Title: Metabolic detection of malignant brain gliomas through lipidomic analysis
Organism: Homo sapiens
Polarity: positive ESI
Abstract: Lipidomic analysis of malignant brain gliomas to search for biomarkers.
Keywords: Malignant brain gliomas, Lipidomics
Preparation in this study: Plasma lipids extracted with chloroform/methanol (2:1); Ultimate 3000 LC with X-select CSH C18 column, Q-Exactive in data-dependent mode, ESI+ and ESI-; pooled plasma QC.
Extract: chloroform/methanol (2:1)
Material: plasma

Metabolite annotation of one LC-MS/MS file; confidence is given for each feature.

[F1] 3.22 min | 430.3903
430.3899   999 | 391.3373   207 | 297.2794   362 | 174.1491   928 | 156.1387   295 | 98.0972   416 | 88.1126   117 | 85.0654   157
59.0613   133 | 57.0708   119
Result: Ion C25H52NO4+, likely [M+H]+ of C25H51NO4; structure open. Likely class: Fatty Acyls. Confidence 0.96.
Fragment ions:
  57.0708 C4H9+
  85.0654 C5H9O+
  88.1126 C5H14N+
  98.0972 C6H12N+
  156.1387 C9H18NO+
  174.1491 C9H20NO2+
  297.2794 C19H37O2+
  430.3899 C25H52NO4+ (precursor)
Ranked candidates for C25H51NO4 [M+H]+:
  CCCCCCCCCCCCCCCC(=O)OC(C)CN(CC(C)O)CC(C)O (in silico), p=0.19
  something else, p=0.81

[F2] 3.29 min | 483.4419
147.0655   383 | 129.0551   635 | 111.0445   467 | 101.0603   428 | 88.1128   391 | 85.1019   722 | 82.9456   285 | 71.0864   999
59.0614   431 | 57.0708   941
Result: Ion C30H59O4+, likely [M+H]+ of C30H58O4; structure open. Likely class: Fatty Acyls. Confidence 0.97.
Fragment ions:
  57.0708 C4H9+
  71.0864 C5H11+
  85.1019 C6H13+
  101.0603 C5H9O2+
  111.0445 C6H7O2+
  129.0551 C6H9O3+
  147.0655 C6H11O4+
Ranked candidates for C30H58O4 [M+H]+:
  bis(10-methylundecyl) hexanedioate, CC(C)CCCCCCCCCOC(=O)CCCCC(=O)OCCCCCCCCCC(C)C, p=0.24
  didodecyl hexanedioate, CCCCCCCCCCCCOC(=O)CCCCC(=O)OCCCCCCCCCCCC, p=0.09
  bis(2-ethyldecyl) hexanedioate, CCCCCCCCC(CC)COC(=O)CCCCC(=O)OCC(CC)CCCCCCCC, p=0.05
  bis(2-butyloctyl) hexanedioate, CCCCCCC(CCCC)COC(=O)CCCCC(=O)OCC(CCCC)CCCCCC, p=0.04
  something else, p=0.58

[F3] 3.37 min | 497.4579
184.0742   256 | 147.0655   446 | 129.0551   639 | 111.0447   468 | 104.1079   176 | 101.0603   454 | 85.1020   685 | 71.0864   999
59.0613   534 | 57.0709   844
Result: Composition C31H61O4+; not identified further. Confidence 0.99.
Fragment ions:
  57.0709 C4H9+
  71.0864 C5H11+
  85.1020 C6H13+
  101.0603 C5H9O2+
  111.0447 C6H7O2+
  129.0551 C6H9O3+
  147.0655 C6H11O4+

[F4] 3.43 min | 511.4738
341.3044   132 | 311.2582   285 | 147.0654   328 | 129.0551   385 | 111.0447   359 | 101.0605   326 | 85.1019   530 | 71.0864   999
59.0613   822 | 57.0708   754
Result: Composition C32H63O4+; not identified further. Likely class: Fatty Acyls. Confidence 0.98.
Fragment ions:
  57.0708 C4H9+
  71.0864 C5H11+
  85.1019 C6H13+
  101.0605 C5H9O2+
  111.0447 C6H7O2+
  129.0551 C6H9O3+
  147.0654 C6H11O4+
  311.2582 C19H35O3+
  341.3044 C21H41O3+

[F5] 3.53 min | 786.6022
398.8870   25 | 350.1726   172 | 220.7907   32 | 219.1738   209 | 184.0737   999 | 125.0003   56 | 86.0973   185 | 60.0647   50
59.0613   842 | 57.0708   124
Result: phosphatidylcholine; PC 36:2; C44H84NO8P; [M+H]+.
Fragment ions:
  57.0708 C4H9+
  86.0973 C5H12N+
  125.0003 C2H6O4P+
  184.0737 C5H15NO4P+
  350.1726 C15H29NO6P+

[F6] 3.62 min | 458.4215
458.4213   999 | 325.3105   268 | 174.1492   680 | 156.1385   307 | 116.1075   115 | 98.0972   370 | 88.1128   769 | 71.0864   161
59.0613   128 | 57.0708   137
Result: Composition C27H56NO4+; not identified further. Likely class: Fatty Acyls. Confidence 0.97.
Fragment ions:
  57.0708 C4H9+
  71.0864 C5H11+
  88.1128 C5H14N+
  98.0972 C6H12N+
  116.1075 C6H14NO+
  156.1385 C9H18NO+
  174.1492 C9H20NO2+
  325.3105 C21H41O2+
  458.4213 C27H56NO4+ (precursor)

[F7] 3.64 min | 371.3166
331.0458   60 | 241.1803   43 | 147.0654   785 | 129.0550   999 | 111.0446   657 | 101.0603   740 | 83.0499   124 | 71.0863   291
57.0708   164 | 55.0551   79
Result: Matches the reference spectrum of Di(2-ethylhexyl) adipate. Formula C22H42O4, ion [M+H]+, structure C(OC(=O)CCCCC(=O)OCC(CC)CCCC)C(CC)CCCC.
Fragment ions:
  55.0551 C4H7+
  57.0708 C4H9+ (piece *CCCC)
  71.0863 C5H11+
  83.0499 C5H7O+
  101.0603 C5H9O2+
  111.0446 C6H7O2+
  129.0550 C6H9O3+
  147.0654 C6H11O4+
  241.1803 C14H25O3+ (piece *C(=O)CCCCC(=O)OCC(CC)CCCC)

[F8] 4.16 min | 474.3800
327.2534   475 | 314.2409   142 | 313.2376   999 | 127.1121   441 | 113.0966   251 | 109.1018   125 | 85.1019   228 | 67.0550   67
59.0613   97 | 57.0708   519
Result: Ion C26H52NO6+, likely [M+NH4]+ of C26H48O6; structure open. Confidence 1.00.
Fragment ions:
  57.0708 C4H9+
  67.0550 C5H7+
  85.1019 C6H13+
  109.1018 C8H13+
  113.0966 C7H13O+
  127.1121 C8H15O+
  313.2376 C18H33O4+
  327.2534 C19H35O4+

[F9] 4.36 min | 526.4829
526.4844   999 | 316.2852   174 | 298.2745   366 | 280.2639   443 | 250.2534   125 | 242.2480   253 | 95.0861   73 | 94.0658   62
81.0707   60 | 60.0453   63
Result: Composition C32H64NO4+; not identified further. Confidence 0.95.
Fragment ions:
  60.0453 C2H6NO+
  81.0707 C6H9+
  94.0658 C6H8N+
  95.0861 C7H11+
  242.2480 C15H32NO+
  250.2534 C17H32N+
  280.2639 C18H34NO+
  298.2745 C18H36NO2+
  316.2852 C18H38NO3+
  526.4844 C32H64NO4+ (precursor)

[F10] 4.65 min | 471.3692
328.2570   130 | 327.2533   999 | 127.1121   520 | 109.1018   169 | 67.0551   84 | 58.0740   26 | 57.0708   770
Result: Tentative composition C27H51O6+.
Fragment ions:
  57.0708 C4H9+
  67.0551 C5H7+
  109.1018 C8H13+
  127.1121 C8H15O+
  327.2533 C19H35O4+

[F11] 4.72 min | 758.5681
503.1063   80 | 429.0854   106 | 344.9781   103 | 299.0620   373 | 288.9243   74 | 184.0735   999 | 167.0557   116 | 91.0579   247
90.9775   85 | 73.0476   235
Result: phosphatidylcholine; PC 34:2; C42H80NO8P; [M+H]+.
Fragment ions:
  184.0735 C5H15NO4P+

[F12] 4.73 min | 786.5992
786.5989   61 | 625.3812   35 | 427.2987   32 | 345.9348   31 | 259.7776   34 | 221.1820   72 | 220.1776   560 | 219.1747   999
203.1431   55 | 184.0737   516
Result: [M+H]+ of PC 36:2, C44H84NO8P (rule-based lipid annotation).
Fragment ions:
  184.0737 C5H15NO4P+
  203.1431 C14H19O+
  219.1747 C15H23O+
  786.5989 C44H85NO8P+ (precursor)
